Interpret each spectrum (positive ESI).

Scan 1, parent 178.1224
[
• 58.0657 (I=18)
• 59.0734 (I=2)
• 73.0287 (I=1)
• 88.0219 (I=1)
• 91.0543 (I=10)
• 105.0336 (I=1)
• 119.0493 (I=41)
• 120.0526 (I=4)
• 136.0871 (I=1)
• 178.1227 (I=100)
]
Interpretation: The ion is C11H16NO+. tR 5.1 min.
Structure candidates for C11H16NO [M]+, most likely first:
(3-formylphenyl)methyl-trimethylazanium, C[N+](C)(C)Cc1cccc(C=O)c1 0.34
(2-formylphenyl)methyl-trimethylazanium, C[N+](C)(C)Cc1ccccc1C=O 0.27
trimethyl(phenacyl)azanium, C[N+](C)(C)CC(=O)c1ccccc1 0.16
(4-formylphenyl)methyl-trimethylazanium, C[N+](C)(C)Cc1ccc(C=O)cc1 0.04
other 0.19
Fragment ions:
58.0657 C3H8N+
91.0543 C7H7+ (C4H9NO lost)
119.0493 C8H7O+ (C3H9N lost)
178.1227 C11H16NO+ precursor

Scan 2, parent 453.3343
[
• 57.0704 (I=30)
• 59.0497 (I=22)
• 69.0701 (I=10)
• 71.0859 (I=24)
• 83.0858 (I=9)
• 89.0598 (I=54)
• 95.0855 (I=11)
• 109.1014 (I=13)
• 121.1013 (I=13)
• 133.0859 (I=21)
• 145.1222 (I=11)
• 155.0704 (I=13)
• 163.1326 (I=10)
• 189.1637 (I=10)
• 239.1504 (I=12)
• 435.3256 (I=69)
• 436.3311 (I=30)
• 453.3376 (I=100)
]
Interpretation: The ion is C30H45O3+. tR 5.4 min.
Fragment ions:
57.0704 C4H9+
59.0497 C3H7O+
69.0701 C5H9+
71.0859 C5H11+
83.0858 C6H11+
95.0855 C7H11+
109.1014 C8H13+
121.1013 C9H13+
145.1222 C8H17O2+
155.0704 C8H11O3+
163.1326 C8H19O3+
189.1637 C14H21+
435.3256 C30H43O2+ (H2O lost)
453.3376 C30H45O3+ precursor

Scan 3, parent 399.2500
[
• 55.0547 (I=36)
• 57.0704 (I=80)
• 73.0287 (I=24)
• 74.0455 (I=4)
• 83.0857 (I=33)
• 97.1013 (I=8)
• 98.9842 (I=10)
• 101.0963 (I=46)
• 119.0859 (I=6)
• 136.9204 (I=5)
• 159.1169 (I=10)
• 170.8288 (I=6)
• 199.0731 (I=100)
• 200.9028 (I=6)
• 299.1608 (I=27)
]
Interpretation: Best structure, with high confidence: Tri(butoxyethyl)phosphate, CCCCOCCOP(=O)(OCCOCCCC)OCCOCCCC (C18H39O7P, [M+H]+). tR 5.6 min.
Structure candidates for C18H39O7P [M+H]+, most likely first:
Tri(butoxyethyl)phosphate, CCCCOCCOP(=O)(OCCOCCCC)OCCOCCCC 0.94
other 0.06
Fragment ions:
55.0547 C4H7+
57.0704 C4H9+
73.0287 C3H5O2+
83.0857 C6H11+
97.1013 C7H13+
98.9842 H4O4P+
101.0963 C6H13O+
119.0859 C9H11+
159.1169 C12H15+
199.0731 C6H16O5P+
299.1608 C12H28O6P+

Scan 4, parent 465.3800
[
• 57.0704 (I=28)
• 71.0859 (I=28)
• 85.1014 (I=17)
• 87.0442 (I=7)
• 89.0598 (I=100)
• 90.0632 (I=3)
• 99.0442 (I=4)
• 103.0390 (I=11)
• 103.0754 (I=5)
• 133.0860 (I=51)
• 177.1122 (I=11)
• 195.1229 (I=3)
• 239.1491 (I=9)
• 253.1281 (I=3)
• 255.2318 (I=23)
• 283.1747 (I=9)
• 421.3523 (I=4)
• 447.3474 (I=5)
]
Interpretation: Ion C25H53O7+, likely [M+H]+ of C25H52O7; structure open. Likely class: Organooxygen compounds. tR 4.9 min.
Structure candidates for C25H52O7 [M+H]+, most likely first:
CCCCCCCCCCCCCOCCOCCOCCOCCOCCOCCO 0.30
CC(C)CCCCCCCCCCOCCOCCOCCOCCOCCOCCO 0.12
other 0.58
Fragment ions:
57.0704 C4H9+
71.0859 C5H11+
85.1014 C6H13+
87.0442 C4H7O2+
103.0390 C4H7O3+
103.0754 C5H11O2+
239.1491 C10H23O6+
255.2318 C16H31O2+
283.1747 C12H27O7+

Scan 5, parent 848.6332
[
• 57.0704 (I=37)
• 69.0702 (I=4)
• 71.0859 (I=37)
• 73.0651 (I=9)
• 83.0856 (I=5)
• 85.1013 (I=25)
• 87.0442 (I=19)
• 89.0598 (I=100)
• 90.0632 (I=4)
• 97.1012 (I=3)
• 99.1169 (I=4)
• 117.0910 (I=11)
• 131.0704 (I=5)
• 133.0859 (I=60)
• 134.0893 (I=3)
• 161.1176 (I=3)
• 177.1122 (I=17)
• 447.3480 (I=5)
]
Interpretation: Ion C42H90NO15+, likely [M+NH4]+ of C42H86O15; structure open. Likely class: Organooxygen compounds. tR 4.8 min.
Structure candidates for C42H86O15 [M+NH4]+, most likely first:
CCCCCCCCCCCCCCOCCOCCOCCOCCOCCOCCOCCOCCOCCOCCOCCOCCOCCOCCO 0.30
other 0.70
Fragment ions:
57.0704 C4H9+
71.0859 C5H11+
73.0651 C4H9O+
83.0856 C6H11+
85.1013 C6H13+
87.0442 C4H7O2+
89.0598 C4H9O2+
99.1169 C7H15+
117.0910 C6H13O2+
131.0704 C6H11O3+
133.0859 C6H13O3+
177.1122 C8H17O4+
447.3480 C28H47O4+

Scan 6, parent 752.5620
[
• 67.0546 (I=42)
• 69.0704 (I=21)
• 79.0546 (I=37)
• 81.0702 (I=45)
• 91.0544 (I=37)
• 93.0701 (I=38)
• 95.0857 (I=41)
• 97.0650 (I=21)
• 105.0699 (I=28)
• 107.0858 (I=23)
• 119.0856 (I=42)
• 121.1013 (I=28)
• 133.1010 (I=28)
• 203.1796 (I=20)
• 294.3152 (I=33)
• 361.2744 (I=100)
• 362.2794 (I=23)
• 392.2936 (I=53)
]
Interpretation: C43H78NO7P, [M+H]+: PE O-38:5 or an isomer (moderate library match). Only the total of carbons and double bonds is known. tR 5.3 min.
Fragment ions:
91.0544 C7H7+
93.0701 C7H9+
95.0857 C7H11+
97.0650 C6H9O+
105.0699 C8H9+
107.0858 C8H11+
119.0856 C9H11+
121.1013 C9H13+
133.1010 C10H13+
203.1796 C15H23+
294.3152 C20H40N+
361.2744 C23H37O3+

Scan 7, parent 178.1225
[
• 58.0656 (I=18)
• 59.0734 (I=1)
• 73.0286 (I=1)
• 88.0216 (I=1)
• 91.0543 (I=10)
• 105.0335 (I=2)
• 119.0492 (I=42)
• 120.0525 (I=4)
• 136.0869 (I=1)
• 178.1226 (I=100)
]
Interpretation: The ion is C11H16NO+. tR 5.0 min.
Structure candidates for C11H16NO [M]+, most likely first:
(3-formylphenyl)methyl-trimethylazanium, C[N+](C)(C)Cc1cccc(C=O)c1 0.34
(2-formylphenyl)methyl-trimethylazanium, C[N+](C)(C)Cc1ccccc1C=O 0.27
trimethyl(phenacyl)azanium, C[N+](C)(C)CC(=O)c1ccccc1 0.16
(4-formylphenyl)methyl-trimethylazanium, C[N+](C)(C)Cc1ccc(C=O)cc1 0.04
other 0.19
Fragment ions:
58.0656 C3H8N+
91.0543 C7H7+ (C4H9NO lost)
119.0492 C8H7O+ (C3H9N lost)
178.1226 C11H16NO+ precursor

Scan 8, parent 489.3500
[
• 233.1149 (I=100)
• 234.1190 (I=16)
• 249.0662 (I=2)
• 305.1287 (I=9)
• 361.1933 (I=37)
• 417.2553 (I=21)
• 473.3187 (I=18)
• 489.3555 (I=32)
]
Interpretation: No confident match or formula. tR 5.7 min.

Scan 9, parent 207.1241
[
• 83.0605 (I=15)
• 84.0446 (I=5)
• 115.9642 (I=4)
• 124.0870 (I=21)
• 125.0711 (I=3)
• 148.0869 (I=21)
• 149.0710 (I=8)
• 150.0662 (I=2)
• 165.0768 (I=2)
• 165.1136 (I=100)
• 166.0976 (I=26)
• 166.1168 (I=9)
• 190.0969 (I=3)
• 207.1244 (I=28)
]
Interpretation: Ion C10H15N4O+, likely [M+H]+ of C10H14N4O; structure open. tR 5.6 min.
Fragment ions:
83.0605 C4H7N2+
84.0446 C4H6NO+
124.0870 C6H10N3+ (C4H5NO lost)
148.0869 C8H10N3+ (C2H5NO lost)
149.0710 C8H9N2O+ (C2H6N2 lost)
165.1136 C8H13N4+ (C2H2O lost)
166.0976 C8H12N3O+ (C2H3N lost)
207.1244 C10H15N4O+ precursor

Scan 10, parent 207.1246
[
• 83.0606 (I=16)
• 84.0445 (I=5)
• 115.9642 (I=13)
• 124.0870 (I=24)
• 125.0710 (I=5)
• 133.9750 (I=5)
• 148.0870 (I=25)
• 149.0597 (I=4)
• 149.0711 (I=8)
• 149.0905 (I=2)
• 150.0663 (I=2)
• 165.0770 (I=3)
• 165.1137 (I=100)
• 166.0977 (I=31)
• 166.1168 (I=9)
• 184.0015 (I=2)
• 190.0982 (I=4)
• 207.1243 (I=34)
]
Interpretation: The ion is C10H15N4O+. tR 5.2 min.
Fragment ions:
83.0606 C4H7N2+
84.0445 C4H6NO+
124.0870 C6H10N3+ (C4H5NO lost)
125.0710 C6H9N2O+ (C4H6N2 lost)
148.0870 C8H10N3+ (C2H5NO lost)
149.0711 C8H9N2O+ (C2H6N2 lost)
165.1137 C8H13N4+ (C2H2O lost)
166.0977 C8H12N3O+ (C2H3N lost)
190.0982 C10H12N3O+ (NH3 lost)
207.1243 C10H15N4O+ precursor

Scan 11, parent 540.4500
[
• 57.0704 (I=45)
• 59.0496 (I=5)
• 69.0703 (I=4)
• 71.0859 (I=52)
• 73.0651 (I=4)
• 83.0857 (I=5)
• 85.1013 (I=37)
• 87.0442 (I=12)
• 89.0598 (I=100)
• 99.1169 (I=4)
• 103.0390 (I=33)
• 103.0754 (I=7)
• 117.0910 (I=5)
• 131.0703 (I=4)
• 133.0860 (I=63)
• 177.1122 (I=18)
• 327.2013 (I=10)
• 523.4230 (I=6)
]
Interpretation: Ion C28H62NO8+, likely [M+NH4]+ of C28H58O8; structure open. tR 4.8 min.
Structure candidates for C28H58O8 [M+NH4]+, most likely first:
CCCCCCCCCCCCCCOCCOCCOCCOCCOCCOCCOCCO 0.48
other 0.52
Fragment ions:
57.0704 C4H9+
59.0496 C3H7O+
69.0703 C5H9+
71.0859 C5H11+
73.0651 C4H9O+
83.0857 C6H11+
85.1013 C6H13+
87.0442 C4H7O2+
99.1169 C7H15+
103.0390 C4H7O3+
103.0754 C5H11O2+
117.0910 C6H13O2+
131.0703 C6H11O3+
327.2013 C14H31O8+
523.4230 C28H59O8+ (NH3 lost)

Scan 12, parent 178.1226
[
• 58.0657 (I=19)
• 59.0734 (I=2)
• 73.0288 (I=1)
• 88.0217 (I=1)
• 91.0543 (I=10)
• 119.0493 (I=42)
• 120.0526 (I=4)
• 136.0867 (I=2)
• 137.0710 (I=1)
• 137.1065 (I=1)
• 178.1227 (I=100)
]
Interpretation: The ion is C11H16NO+. tR 5.3 min.
Structure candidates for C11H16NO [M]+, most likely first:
(3-formylphenyl)methyl-trimethylazanium, C[N+](C)(C)Cc1cccc(C=O)c1 0.34
(2-formylphenyl)methyl-trimethylazanium, C[N+](C)(C)Cc1ccccc1C=O 0.27
trimethyl(phenacyl)azanium, C[N+](C)(C)CC(=O)c1ccccc1 0.16
(4-formylphenyl)methyl-trimethylazanium, C[N+](C)(C)Cc1ccc(C=O)cc1 0.04
other 0.19
Fragment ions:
58.0657 C3H8N+
91.0543 C7H7+ (C4H9NO lost)
119.0493 C8H7O+ (C3H9N lost)
178.1227 C11H16NO+ precursor

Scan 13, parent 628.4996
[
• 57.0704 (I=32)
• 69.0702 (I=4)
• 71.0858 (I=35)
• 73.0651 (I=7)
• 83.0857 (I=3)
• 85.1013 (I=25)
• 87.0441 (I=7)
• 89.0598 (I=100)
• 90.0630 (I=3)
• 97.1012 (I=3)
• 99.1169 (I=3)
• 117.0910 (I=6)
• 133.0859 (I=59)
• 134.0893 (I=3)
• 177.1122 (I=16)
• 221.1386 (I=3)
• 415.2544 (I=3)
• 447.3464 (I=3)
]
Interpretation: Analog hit: Polidocanol | CCCCCCCCCCCCOCCOCCOCCOCCOCCOCCOCCOCCOCCO | [M+NH4]+ | delta +28.0313 | +C2H4. Formula C32H66O10, [M+NH4]+. Most simply C2H4 more (chain two carbons longer, or two methyls), position undetermined. tR 4.9 min.
Fragment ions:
57.0704 C4H9+
69.0702 C5H9+
71.0858 C5H11+
73.0651 C4H9O+
83.0857 C6H11+
85.1013 C6H13+
87.0441 C4H7O2+
89.0598 C4H9O2+
97.1012 C7H13+
99.1169 C7H15+
117.0910 C6H13O2+
133.0859 C6H13O3+
177.1122 C8H17O4+
221.1386 C10H21O5+
415.2544 C18H39O10+

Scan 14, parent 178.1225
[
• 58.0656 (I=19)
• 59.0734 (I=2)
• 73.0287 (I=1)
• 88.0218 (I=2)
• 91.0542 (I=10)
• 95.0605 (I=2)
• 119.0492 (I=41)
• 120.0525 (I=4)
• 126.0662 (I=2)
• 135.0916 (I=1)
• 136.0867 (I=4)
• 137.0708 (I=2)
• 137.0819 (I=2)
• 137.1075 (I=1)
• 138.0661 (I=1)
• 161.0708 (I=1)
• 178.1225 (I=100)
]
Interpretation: The ion is C11H16NO+. tR 5.5 min.
Structure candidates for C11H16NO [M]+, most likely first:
(2-formylphenyl)methyl-trimethylazanium, C[N+](C)(C)Cc1ccccc1C=O 0.08
(3-formylphenyl)methyl-trimethylazanium, C[N+](C)(C)Cc1cccc(C=O)c1 0.05
other 0.87
Fragment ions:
58.0656 C3H8N+
91.0542 C7H7+ (C4H9NO lost)
119.0492 C8H7O+ (C3H9N lost)
178.1225 C11H16NO+ precursor

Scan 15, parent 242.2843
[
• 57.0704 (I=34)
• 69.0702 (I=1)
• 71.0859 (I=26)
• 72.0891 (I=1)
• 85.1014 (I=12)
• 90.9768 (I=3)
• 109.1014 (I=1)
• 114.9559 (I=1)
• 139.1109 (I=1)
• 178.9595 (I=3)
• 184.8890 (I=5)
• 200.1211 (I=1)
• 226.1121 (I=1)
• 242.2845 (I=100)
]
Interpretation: The ion is C16H36N+. tR 5.1 min.
Fragment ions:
57.0704 C4H9+
71.0859 C5H11+
85.1014 C6H13+
242.2845 C16H36N+ precursor

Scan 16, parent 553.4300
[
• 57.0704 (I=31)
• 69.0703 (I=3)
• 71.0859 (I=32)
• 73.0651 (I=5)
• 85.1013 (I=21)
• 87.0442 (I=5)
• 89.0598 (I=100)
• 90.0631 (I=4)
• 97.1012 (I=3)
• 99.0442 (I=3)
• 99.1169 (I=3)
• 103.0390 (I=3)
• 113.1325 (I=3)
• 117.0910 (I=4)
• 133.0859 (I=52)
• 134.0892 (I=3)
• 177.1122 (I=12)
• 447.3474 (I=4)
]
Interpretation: Ion C29H61O9+, likely [M+H]+ of C29H60O9; structure open. tR 4.8 min.
Structure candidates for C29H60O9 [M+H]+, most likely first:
CCCCCCCCCCCCCOCCOCCOCCOCCOCCOCCOCCOCCO 0.27
CCCCCCC(C)CCCCCOCCOCCOCCOCCOCCOCCOCCOCCO (in silico) 0.03
other 0.70
Fragment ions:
57.0704 C4H9+
71.0859 C5H11+
73.0651 C4H9O+
85.1013 C6H13+
87.0442 C4H7O2+
89.0598 C4H9O2+
133.0859 C6H13O3+
177.1122 C8H17O4+

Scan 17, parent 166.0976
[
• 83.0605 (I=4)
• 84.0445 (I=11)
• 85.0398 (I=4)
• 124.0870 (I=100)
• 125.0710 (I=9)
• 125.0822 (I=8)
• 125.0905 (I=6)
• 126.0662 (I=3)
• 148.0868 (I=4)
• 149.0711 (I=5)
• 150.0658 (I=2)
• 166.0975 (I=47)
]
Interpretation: The ion is C8H12N3O+. tR 5.6 min.
Fragment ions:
84.0445 C4H6NO+ (C4H6N2 lost)
85.0398 C3H5N2O+ (C5H7N lost)
124.0870 C6H10N3+ (C2H2O lost)
125.0710 C6H9N2O+ (C2H3N lost)
148.0868 C8H10N3+ (H2O lost)
149.0711 C8H9N2O+ (NH3 lost)
166.0975 C8H12N3O+ precursor

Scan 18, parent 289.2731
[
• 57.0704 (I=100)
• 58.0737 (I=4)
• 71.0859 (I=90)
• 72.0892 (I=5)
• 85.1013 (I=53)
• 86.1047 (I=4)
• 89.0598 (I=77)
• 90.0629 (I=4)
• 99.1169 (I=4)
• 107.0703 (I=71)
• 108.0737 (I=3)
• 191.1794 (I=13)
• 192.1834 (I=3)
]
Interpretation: Ion C17H37O3+, likely [M+H]+ of C17H36O3; structure open. tR 4.8 min.
Structure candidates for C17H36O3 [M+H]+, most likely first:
2-(2-tridecoxyethoxy)ethanol, CCCCCCCCCCCCCOCCOCCO 0.27
other 0.73
Fragment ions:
57.0704 C4H9+
71.0859 C5H11+
85.1013 C6H13+
107.0703 C4H11O3+
191.1794 C14H23+ (C3H14O3 lost)

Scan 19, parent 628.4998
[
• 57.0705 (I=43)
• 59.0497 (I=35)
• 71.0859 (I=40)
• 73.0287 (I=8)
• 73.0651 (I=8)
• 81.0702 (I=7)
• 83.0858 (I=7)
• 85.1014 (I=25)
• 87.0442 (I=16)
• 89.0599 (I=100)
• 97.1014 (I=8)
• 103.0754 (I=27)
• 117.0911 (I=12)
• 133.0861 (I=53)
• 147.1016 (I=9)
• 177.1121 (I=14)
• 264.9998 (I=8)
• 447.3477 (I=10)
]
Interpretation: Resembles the [M+NH4]+ spectrum of Polidocanol (CCCCCCCCCCCCOCCOCCOCCOCCOCCOCCOCCOCCOCCO, m/z 600.4681); the precursor differs by +C2H4. That gives C32H66O10 ([M+NH4]+). The scaffold is a hypothesis. tR 5.1 min.
Fragment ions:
57.0705 C4H9+
71.0859 C5H11+
73.0651 C4H9O+
83.0858 C6H11+
85.1014 C6H13+
87.0442 C4H7O2+
89.0599 C4H9O2+
97.1014 C7H13+
117.0911 C6H13O2+
133.0861 C6H13O3+
177.1121 C8H17O4+

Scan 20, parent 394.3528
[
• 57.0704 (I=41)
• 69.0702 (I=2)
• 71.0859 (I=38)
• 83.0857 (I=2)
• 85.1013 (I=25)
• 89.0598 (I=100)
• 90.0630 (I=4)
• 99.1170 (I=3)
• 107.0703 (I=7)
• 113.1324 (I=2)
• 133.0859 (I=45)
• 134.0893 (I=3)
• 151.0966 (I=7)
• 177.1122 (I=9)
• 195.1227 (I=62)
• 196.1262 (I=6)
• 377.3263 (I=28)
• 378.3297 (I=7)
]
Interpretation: Ion C21H48NO5+, likely [M+NH4]+ of C21H44O5; structure open. Likely class: Organooxygen compounds. tR 4.8 min.
Structure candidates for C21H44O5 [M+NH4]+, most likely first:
2-[2-[2-(2-tridecoxyethoxy)ethoxy]ethoxy]ethanol, CCCCCCCCCCCCCOCCOCCOCCOCCO 0.30
2-[2-[2-[2-(11-methyldodecoxy)ethoxy]ethoxy]ethoxy]ethanol, CC(C)CCCCCCCCCCOCCOCCOCCOCCO 0.05
other 0.65
Fragment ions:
57.0704 C4H9+
71.0859 C5H11+
85.1013 C6H13+
107.0703 C4H11O3+
151.0966 C6H15O4+
195.1227 C8H19O5+
377.3263 C21H45O5+ (NH3 lost)

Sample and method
Organism or sample type: Homo sapiens
Acquired on: Q Exactive
Study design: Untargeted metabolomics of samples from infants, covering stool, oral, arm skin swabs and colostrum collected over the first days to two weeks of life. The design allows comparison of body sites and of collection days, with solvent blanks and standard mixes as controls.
This injection: method: C18 reverse phase, positive ESI, Q Exactive; material: feces; time: day 1; extract: ethanol-water (9:1)
Accession: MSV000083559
